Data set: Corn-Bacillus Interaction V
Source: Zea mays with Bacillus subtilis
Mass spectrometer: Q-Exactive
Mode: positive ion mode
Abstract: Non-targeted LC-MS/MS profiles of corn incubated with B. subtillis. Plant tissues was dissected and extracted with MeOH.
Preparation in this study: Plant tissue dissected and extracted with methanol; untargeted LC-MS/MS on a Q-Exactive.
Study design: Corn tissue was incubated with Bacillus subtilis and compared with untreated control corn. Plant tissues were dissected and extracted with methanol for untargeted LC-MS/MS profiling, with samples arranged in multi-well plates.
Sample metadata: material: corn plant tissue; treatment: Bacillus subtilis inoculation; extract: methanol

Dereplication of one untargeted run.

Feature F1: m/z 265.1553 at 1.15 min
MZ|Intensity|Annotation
84.961|6.1|
89.108|11.1|C4H13N2+
98.977|4.7|
145.028|22.5|C9H5O2+
147.044|13.7|C9H7O2+
152.059|12.8|
177.055|100.0|C10H9O3+ (C4H12N2 lost)
178.059|12.4|
204.102|28.6|
237.912|4.3|
248.131|5.2|
265.157|10.1|precursor
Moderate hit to Feruloylputrescine, COc1cc(C=CC(=O)NCCCCN)ccc1O; C14H20N2O3 as [M+H]+. The formula is firmer than the structure. Class: Phenylpropanoids and polyketides > Cinnamic acids and derivatives.

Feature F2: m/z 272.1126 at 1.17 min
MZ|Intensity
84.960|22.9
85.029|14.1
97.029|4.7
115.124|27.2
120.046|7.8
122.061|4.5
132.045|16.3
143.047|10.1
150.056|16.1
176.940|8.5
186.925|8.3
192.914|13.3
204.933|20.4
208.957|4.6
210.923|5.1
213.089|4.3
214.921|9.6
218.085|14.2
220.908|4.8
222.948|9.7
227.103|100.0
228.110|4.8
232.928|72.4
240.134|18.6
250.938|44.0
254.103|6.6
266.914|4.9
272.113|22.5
No annotation.

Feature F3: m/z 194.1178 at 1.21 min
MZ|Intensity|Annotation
95.049|2.9|C6H7O+ (C5H9NO lost)
97.029|1.7|
105.070|2.0|
107.049|3.7|C7H7O+ (C4H9NO lost)
113.964|2.3|
121.064|1.6|
132.045|1.7|
135.044|53.1|C8H7O2+ (C3H9N lost)
136.048|5.0|
140.071|2.3|C7H10NO2+ (C4H6 lost)
150.055|14.1|C8H8NO2+ (C3H8 lost)
166.050|4.2|
170.974|2.6|
172.952|3.7|
177.055|1.7|
178.050|15.9|
194.118|100.0|precursor
Composition C11H16NO2+; not identified further.

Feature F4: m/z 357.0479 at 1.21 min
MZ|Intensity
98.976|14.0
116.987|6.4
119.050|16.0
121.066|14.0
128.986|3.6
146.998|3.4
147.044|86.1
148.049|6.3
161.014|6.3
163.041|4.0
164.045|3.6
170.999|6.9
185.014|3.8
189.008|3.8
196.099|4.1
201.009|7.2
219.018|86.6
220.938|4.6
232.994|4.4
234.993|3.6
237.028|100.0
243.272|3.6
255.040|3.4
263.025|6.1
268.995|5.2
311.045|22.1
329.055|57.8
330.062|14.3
Unassigned.

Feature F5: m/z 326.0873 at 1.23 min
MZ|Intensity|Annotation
85.029|16.8|C4H5O2+
97.029|5.6|C5H5O2+
127.039|4.0|C6H7O3+
136.039|12.9|C7H6NO2+
145.050|3.5|
164.034|100.0|C8H6NO3+
165.041|10.5|
C14H16NO8+; most likely C14H15NO8 as [M+H]+. No structure assigned.
Chance of each structure: DIBOA + O-Hex, O=C1C(OC2OC(CO)C(O)C(O)C2O)Oc2ccccc2N1O as [M+H-H2O]+, p=6%; O=C1Nc2c(OC3OC(CO)C(O)C(O)C3O)cccc2C1=O as [M+H]+ (in silico), p=4%; O=C1Nc2ccc(OC3OC(CO)C(O)C(O)C3O)cc2C1=O as [M+H]+ (in silico), p=3%; something else, p=87%

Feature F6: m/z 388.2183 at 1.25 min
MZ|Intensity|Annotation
85.029|6.0|C4H5O2+
89.060|27.4|C4H9O2+
103.075|57.9|C5H11O2+
104.079|3.3|
133.086|20.7|C6H13O3+
145.029|3.4|
147.102|8.1|C7H15O3+
150.019|7.4|C7H4NO3+
163.039|48.5|C9H7O3+
164.043|6.4|
167.024|5.4|
177.115|3.2|
182.045|19.7|C8H8NO4+
209.138|100.0|C9H21O5+
210.040|16.7|
210.142|11.7|
348.070|3.4|
C15H34NO10+; most likely C15H30O10 as [M+NH4]+. No structure assigned. Class: Organooxygen compounds.
Chance of each structure for C15H30O10 [M+NH4]+: COCCOCCOCCOCCOC1OC(CO)C(O)C(O)C1O (in silico), p=22%; something else, p=78%

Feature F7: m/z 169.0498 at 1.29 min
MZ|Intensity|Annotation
84.960|3.2|
88.953|4.0|
89.071|4.4|
109.029|3.9|
110.060|9.6|
111.008|5.9|C5H3O3+ (C3H6O lost)
124.076|3.3|
126.031|13.8|C6H6O3+•
128.019|5.5|
141.055|100.0|C7H9O3+ (CO lost)
142.058|9.1|
169.050|78.2|precursor
C8H9O4+; most likely C8H8O4 as [M+H]+. No structure assigned. Class: Organooxygen compounds.
Chance of each structure for C8H8O4 [M+H]+: 2,6-Dimethoxyquinone, COC1=CC(=O)C=C(OC)C1=O, p=30%; 2,5-Dimethoxy-1,4-benzoquinone, COC1=CC(=O)C(OC)=CC1=O, p=17%; 4,5-dimethoxycyclohexa-3,5-diene-1,2-dione, COC1=CC(=O)C(=O)C=C1OC, p=16%; 3,5-dimethoxycyclohexa-3,5-diene-1,2-dione, COC1=CC(=O)C(=O)C(OC)=C1, p=8%; 2,3-Dimethoxy-1,4-benzoquinone, COC1=C(OC)C(=O)C=CC1=O, p=7%; something else, p=22%

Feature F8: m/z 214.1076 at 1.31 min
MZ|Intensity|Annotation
84.961|16.5|
88.077|9.4|C4H10NO+
95.049|20.2|C6H7O+
99.044|32.0|C5H7O2+
102.056|9.2|C4H8NO2+
108.045|5.3|C6H6NO+
122.060|15.6|C7H8NO+ (C3H8O3 lost)
123.044|28.8|C7H7O2+ (C3H9NO2 lost)
127.039|47.0|C6H7O3+ (C4H9NO lost)
139.063|46.6|C7H9NO2+•
140.071|100.0|C7H10NO2+ (C3H6O2 lost)
141.055|18.7|C7H9O3+ (C3H7NO lost)
141.076|8.5|
150.055|23.0|C8H8NO2+ (C2H8O2 lost)
155.036|6.8|
157.026|50.6|
168.066|17.2|C8H10NO3+ (C2H6O lost)
169.050|70.4|C8H9O4+ (C2H7N lost)
170.055|8.5|
176.938|11.1|
178.050|40.2|
179.055|3.3|
192.951|6.8|
196.061|44.2|
197.067|7.6|
204.936|3.7|
214.109|5.8|precursor
Composition C10H16NO4+; not identified further.

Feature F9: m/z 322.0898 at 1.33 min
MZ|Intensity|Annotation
143.032|22.1|C4H8NaO4+
144.081|18.9|C10H10N+
160.037|86.4|C7H7NNaO2+
161.041|8.9|
185.042|100.0|C6H10NaO5+
186.048|6.6|
202.047|17.3|C9H9NNaO3+
203.055|5.3|C8H11O6+
322.089|96.5|precursor
C13H17NNaO7+; most likely C13H17NO7 as [M+Na]+. No structure assigned.
Chance of each structure for C13H17NO7 [M+Na]+: anthraniloyl-O-glucose, Nc1ccccc1C(=O)OC1OC(CO)C(O)C(O)C1O, p=36%; O=C(O)c1ccccc1NC1OC(CO)C(O)C(O)C1O, p=7%; something else, p=57%

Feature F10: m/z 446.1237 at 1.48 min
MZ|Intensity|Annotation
84.045|4.8|C4H6NO+
129.068|4.7|
130.050|7.4|C5H8NO3+
139.041|3.6|
140.070|4.0|
143.018|3.9|
162.024|5.2|
171.011|100.0|C7H7O3S+
172.014|9.0|
173.009|4.0|
179.016|14.2|C9H7O2S+
197.027|16.9|C9H9O3S+
225.026|3.7|
300.053|8.4|C12H14NO6S+
317.080|11.0|C12H17N2O6S+
371.091|9.5|C15H19N2O7S+ (C2H5NO2 lost)
C17H24N3O9S+; most likely C17H23N3O9S as [M+H]+. No structure assigned. Class: Carboxylic acids and derivatives.
Chance of each structure for C17H23N3O9S [M+H]+: COc1cc(O)cc(SCC(NC(=O)CCC(N)C(=O)O)C(=O)NCC(=O)O)c1O, p=7%; Cc1c(O)cc(O)c(O)c1SCC(NC(=O)CCC(N)C(=O)O)C(=O)NCC(=O)O (in silico), p=4%; Cc1cc(O)c(O)c(O)c1SCC(NC(=O)CCC(N)C(=O)O)C(=O)NCC(=O)O (in silico), p=4%; Cc1c(SCC(NC(=O)CCC(N)C(=O)O)C(=O)NCC(=O)O)cc(O)c(O)c1O (in silico), p=3%; something else, p=82%

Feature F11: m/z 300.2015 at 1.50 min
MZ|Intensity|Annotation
85.029|4.3|C4H5O2+
86.097|3.5|
89.060|100.0|C4H9O2+
121.066|3.3|
133.086|56.7|C6H13O3+
154.088|8.4|
177.112|20.9|
237.912|3.1|
239.153|3.6|
283.175|52.8|C12H27O7+ (NH3 lost)
284.183|9.1|
Best structure, with high confidence: Hexaethylene glycol, OCCOCCOCCOCCOCCOCCO (C12H26O7, [M+NH4]+). Class: Organooxygen compounds.
Chance of each structure for C12H26O7 [M+NH4]+: Hexaethylene glycol, OCCOCCOCCOCCOCCOCCO, p=92%; something else, p=8%

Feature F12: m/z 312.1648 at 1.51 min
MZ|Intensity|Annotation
84.961|5.5|
85.029|100.0|C4H5O2+
86.033|4.2|
87.080|22.7|C5H11O+
91.040|6.1|C3H7O3+
97.029|31.4|C5H5O2+
109.029|5.6|C6H5O2+
127.040|39.7|
145.050|55.9|C6H9O4+
146.055|4.4|
147.045|5.9|C9H7O2+
150.055|28.0|C8H8NO2+
163.041|3.4|
163.061|5.0|
174.902|4.7|
181.086|12.4|C10H13O3+
192.913|14.1|
201.162|4.6|
210.924|4.1|
220.909|6.3|
238.922|4.5|
244.096|3.9|
248.905|16.5|
249.032|5.0|
260.937|3.9|
266.914|6.0|
267.042|5.6|
288.933|12.7|
Composition C12H26NO8+; not identified further.

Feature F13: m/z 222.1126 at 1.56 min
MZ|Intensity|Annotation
91.054|6.9|C7H7+
113.964|6.8|
119.049|17.0|C8H7O+
121.065|5.7|C8H9O+
130.065|50.7|C9H8N+ (C3H8O3 lost)
131.069|5.2|
132.046|6.3|
135.044|8.1|C8H7O2+ (C4H9NO lost)
141.961|6.9|
145.030|4.4|
148.076|21.7|C9H10NO+ (C3H6O2 lost)
154.052|4.7|
155.975|15.1|
158.060|16.7|C10H8NO+ (C2H8O2 lost)
159.969|5.7|
163.039|51.4|C9H7O3+ (C3H9N lost)
163.078|4.7|
164.043|5.1|
165.055|5.4|C9H9O3+ (C3H7N lost)
176.071|100.0|C10H10NO2+ (C2H6O lost)
176.981|6.1|
177.075|14.3|
177.957|8.9|
178.123|17.2|C11H16NO+ (CO2 lost)
182.048|5.8|
199.997|6.2|
200.973|9.3|
222.113|46.1|precursor
Composition C12H16NO3+; not identified further.

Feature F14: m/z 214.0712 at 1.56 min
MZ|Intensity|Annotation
84.961|5.8|
88.077|5.1|
95.050|8.7|C6H7O+
108.045|5.1|C6H6NO+
122.060|17.8|C7H8NO+ (C2H4O4 lost)
123.044|29.0|C7H7O2+ (C2H5NO3 lost)
139.063|44.7|C7H9NO2+•
140.071|100.0|C7H10NO2+ (C2H2O3 lost)
141.074|7.8|
150.055|22.9|C8H8NO2+ (CH2O2 + H2O lost)
168.066|16.2|C8H10NO3+ (CH2O2 lost)
172.135|4.5|
176.940|4.3|
178.050|38.4|C9H8NO3+ (2 H2O lost)
196.061|44.3|C9H10NO4+ (H2O lost)
196.135|4.0|
197.067|4.9|
C9H12NO5+; most likely C9H11NO5 as [M+H]+. No structure assigned.

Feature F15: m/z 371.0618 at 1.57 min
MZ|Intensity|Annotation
89.039|3.4|
117.034|3.8|
135.044|9.4|C8H7O2+
145.028|10.3|C9H5O2+
147.044|9.4|C9H7O2+
163.039|100.0|C9H7O3+
164.043|12.3|
C15H15O11+; most likely C15H14O11 as [M+H]+. No structure assigned.
Chance of each structure for C15H14O11 [M+H]+: 2-O-Caffeoylhydroxycitric acid, O=C(O)CC(O)(C(=O)O)C(OC(=O)C=Cc1ccc(O)c(O)c1)C(=O)O, p=17%; something else, p=83%

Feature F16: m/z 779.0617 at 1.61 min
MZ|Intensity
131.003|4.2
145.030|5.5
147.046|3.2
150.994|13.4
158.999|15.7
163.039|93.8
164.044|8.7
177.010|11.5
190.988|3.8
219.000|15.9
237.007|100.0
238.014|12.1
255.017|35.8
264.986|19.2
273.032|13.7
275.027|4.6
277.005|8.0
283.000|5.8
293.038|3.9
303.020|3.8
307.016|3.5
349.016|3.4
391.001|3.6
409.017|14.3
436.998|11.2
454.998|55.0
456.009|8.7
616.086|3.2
Unassigned.

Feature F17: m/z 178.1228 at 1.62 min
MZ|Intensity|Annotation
88.022|1.5|
91.054|15.2|C7H7+ (C4H9NO lost)
93.070|1.6|
95.049|3.1|C6H7O+ (C5H9N lost)
103.075|5.1|
119.049|48.0|C8H7O+ (C3H9N lost)
120.052|5.7|
120.081|1.9|
121.065|49.7|C8H9O+ (C3H7N lost)
122.060|2.9|C7H8NO+ (C4H8 lost)
135.032|2.3|
138.091|4.3|C8H12NO+ (C3H4 lost)
150.055|27.8|
151.058|3.4|
178.123|100.0|precursor
Composition C11H16NO+; not identified further.

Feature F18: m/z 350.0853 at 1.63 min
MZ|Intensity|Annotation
163.040|0.7|
170.023|0.9|
185.042|7.5|C6H10NaO5+
188.032|13.7|C8H7NNaO3+
189.038|1.5|
276.048|0.5|
350.085|100.0|precursor
C14H17NNaO8+; most likely C14H17NO8 as [M+Na]+. No structure assigned.
Chance of each structure for C14H17NO8 [M+Na]+: HBOA + O-Hex, O=C1Nc2ccccc2OC1OC1OC(CO)C(O)C(O)C1O, p=34%; O=C1Oc2ccccc2NC1OC1OC(CO)C(O)C(O)C1O, p=5%; something else, p=61%

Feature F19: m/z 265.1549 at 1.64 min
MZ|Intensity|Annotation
89.107|4.5|C4H13N2+
145.029|19.0|C9H5O2+
177.055|100.0|C10H9O3+ feruloyl acylium
178.058|12.9|
248.128|7.4|C14H18NO3+ (NH3 lost)
265.155|20.9|precursor
[M+H]+, C14H20N2O3, COc1cc(C=CC(=O)NCCCCN)ccc1O, Feruloylputrescine [level 2]. Belongs to Cinnamic acids and derivatives.

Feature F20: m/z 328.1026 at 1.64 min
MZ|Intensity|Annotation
120.045|22.4|C7H6NO+
148.039|100.0|C8H6NO2+
149.043|10.2|
150.992|7.3|
166.050|23.3|C8H8NO3+
168.029|6.4|C7H6NO4+
264.986|5.8|
282.997|3.9|
C14H18NO8+; most likely C14H17NO8 as [M+H]+. No structure assigned.
Chance of each structure for C14H17NO8 [M+H]+: HBOA + O-Hex, O=C1Nc2ccccc2OC1OC1OC(CO)C(O)C(O)C1O, p=37%; O=C1Oc2ccccc2NC1OC1OC(CO)C(O)C(O)C1O, p=11%; something else, p=52%

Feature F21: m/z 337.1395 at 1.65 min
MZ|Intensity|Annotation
85.029|6.9|C4H5O2+
97.029|3.2|
145.076|3.5|
157.076|24.1|C10H9N2+
158.080|3.6|
175.066|3.1|
175.087|100.0|C10H11N2O+
176.090|13.7|
177.055|3.0|
337.145|5.5|
C16H21N2O6+; most likely C16H20N2O6 as [M+H]+. No structure assigned.

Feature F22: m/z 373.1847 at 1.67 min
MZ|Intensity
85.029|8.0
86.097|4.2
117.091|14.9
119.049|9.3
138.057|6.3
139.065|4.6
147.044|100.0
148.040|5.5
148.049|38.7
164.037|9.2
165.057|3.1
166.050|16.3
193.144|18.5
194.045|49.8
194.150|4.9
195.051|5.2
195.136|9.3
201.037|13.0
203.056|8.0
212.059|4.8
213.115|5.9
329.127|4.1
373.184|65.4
Unassigned.
